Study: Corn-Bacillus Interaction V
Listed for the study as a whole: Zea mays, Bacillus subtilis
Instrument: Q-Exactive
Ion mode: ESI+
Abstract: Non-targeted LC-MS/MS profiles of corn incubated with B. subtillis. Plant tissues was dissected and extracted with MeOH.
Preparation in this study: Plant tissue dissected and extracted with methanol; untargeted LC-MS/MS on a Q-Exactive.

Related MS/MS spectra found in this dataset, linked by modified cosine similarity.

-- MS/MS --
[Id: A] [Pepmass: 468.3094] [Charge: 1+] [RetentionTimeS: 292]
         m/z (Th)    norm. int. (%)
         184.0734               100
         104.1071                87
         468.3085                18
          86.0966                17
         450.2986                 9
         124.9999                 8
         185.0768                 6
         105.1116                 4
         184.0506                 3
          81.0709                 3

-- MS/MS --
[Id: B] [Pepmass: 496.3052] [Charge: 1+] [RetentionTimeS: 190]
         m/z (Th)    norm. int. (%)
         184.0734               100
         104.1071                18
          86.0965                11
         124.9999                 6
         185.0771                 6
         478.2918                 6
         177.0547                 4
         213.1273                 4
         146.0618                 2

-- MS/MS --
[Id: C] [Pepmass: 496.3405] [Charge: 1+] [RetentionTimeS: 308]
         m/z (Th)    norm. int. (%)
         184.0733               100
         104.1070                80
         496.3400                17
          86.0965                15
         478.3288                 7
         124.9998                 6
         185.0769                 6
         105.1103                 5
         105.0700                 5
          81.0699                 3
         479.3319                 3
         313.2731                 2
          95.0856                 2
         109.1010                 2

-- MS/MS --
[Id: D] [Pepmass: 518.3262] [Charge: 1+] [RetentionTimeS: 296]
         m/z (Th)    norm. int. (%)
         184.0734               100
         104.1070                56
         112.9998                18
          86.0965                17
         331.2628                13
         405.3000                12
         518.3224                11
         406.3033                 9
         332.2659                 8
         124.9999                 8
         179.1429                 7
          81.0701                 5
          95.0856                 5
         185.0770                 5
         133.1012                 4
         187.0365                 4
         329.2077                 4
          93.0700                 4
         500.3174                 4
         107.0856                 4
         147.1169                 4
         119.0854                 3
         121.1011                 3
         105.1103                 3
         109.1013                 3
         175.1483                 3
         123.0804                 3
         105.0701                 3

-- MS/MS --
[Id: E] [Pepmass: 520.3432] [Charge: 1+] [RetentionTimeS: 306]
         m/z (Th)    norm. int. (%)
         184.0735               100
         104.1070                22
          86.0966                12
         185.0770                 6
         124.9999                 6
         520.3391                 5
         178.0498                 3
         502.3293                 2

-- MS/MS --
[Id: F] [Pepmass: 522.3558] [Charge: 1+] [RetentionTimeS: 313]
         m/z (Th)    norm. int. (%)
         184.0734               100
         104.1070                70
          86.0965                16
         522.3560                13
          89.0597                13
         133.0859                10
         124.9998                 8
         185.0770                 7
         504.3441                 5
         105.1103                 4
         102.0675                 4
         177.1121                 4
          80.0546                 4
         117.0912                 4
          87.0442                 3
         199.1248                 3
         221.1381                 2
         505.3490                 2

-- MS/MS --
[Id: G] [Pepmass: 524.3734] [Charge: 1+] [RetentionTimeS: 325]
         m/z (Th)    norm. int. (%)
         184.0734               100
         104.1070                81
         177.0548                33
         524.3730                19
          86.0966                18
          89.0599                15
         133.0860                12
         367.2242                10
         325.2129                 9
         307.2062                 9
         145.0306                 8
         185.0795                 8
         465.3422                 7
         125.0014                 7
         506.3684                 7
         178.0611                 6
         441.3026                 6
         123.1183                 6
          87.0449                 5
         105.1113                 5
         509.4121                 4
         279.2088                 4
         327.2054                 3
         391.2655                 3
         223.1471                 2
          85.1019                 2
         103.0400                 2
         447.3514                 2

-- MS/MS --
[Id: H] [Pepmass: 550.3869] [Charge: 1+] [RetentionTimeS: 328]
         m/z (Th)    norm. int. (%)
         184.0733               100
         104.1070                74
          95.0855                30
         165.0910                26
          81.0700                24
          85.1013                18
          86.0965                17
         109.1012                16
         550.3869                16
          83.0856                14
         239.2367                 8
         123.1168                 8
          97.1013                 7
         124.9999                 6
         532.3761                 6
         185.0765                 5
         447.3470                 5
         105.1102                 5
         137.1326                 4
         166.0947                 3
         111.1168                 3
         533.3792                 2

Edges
A to C: +28.0311, +C2H4
C to F: +26.0154, +C2H2
C to H: +54.0464, +C4H6
A to E: +52.0338, +C4H4
A to B: +27.9958, +CO
A to D: +50.0168, +C4H2
A to G: +56.0639, +C4H8

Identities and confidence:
C: Fragments are those of a lysophosphatidylcholine. Mass fits LPC 16:0, C24H50NO7P, as [M+H]+.
A: LPC 14:0, C22H46NO7P, [M+H]+; lysophosphatidylcholine by its class-specific fragments.
F: Assigned ions: 184.0734 C5H15NO4P+, 104.1070 C5H14NO+. LPC 18:1, C26H52NO7P, [M+H]+; lysophosphatidylcholine by its class-specific fragments.
H: Peaks explained: 184.0733 C5H15NO4P+, 104.1070 C5H14NO+. Lipid: LPC 20:1 (C28H56NO7P, [M+H]+).
E: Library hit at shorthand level: LPC 18:2 | C26H50NO7P | [M+H]+.
B: Lipid PC 15:0 (C23H46NO8P, [M+H]+); chains and positions are not fixed.
D: Lipid: LPC 18:3 (C26H48NO7P, [M+H]+).
G: Fragments are those of a lysophosphatidylcholine. Mass fits LPC 18:0, C26H54NO7P, as [M+H]+. Branching and the place of the chain on the backbone are not determined.
